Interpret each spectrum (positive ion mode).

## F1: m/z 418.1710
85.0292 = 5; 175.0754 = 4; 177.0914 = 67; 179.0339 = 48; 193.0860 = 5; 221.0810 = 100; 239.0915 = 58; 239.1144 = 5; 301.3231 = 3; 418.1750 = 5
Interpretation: Ion C18H28NO10+, likely [M+NH4]+ of C18H24O10; structure open.

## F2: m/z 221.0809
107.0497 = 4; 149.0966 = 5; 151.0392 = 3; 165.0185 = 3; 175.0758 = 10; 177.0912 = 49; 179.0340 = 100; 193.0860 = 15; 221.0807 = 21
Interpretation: The ion is C12H13O4+.

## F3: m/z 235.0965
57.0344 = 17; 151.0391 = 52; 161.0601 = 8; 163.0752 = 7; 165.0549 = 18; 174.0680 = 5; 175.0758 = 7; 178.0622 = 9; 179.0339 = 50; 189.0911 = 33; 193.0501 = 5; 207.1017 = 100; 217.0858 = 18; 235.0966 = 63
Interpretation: The ion is C13H15O4+.

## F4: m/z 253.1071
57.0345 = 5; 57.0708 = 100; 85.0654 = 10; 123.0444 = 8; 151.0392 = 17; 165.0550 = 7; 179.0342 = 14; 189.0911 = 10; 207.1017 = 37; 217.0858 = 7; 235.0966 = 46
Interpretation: Ion C13H17O5+, likely [M+H]+ of C13H16O5; structure open.
Structure candidates for C13H16O5 [M+H]+, most likely first: CCC(C)C(=O)c1c(O)cc(O)cc1CC(=O)O, p=0.15 | none of these, p=0.85

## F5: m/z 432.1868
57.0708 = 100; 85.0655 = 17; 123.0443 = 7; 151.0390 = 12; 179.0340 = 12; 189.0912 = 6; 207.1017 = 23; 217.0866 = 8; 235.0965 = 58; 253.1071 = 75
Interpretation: Ion C19H30NO10+, likely [M+NH4]+ of C19H26O10; structure open.

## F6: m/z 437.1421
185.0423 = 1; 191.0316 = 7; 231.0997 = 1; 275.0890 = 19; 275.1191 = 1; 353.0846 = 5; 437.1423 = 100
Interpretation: The ion is C19H26NaO10+.

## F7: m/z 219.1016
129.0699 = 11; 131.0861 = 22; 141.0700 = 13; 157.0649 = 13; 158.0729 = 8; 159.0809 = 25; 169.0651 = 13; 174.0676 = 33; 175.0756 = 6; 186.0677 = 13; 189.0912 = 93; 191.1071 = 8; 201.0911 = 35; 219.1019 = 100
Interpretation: The ion is C13H15O3+.

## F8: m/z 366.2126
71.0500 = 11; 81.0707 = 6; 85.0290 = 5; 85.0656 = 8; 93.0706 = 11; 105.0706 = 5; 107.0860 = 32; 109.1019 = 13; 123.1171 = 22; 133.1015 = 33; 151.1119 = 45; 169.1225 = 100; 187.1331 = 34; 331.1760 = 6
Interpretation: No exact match. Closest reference: 2-(hydroxymethyl)-6-(6-hydroxy-6-methyl-3-propan-2-ylcyclohex-3-en-1-yl)oxyoxane-3,4,5-triol, CC(C)C1=CCC(C)(O)C(OC2OC(CO)C(O)C(O)C2O)C1 ([M+NH4]+ 350.2173), shifted by +15.9949 (+O). (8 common, 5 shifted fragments) Ion C16H32NO8+, neutral C16H28O8. The link is tentative.
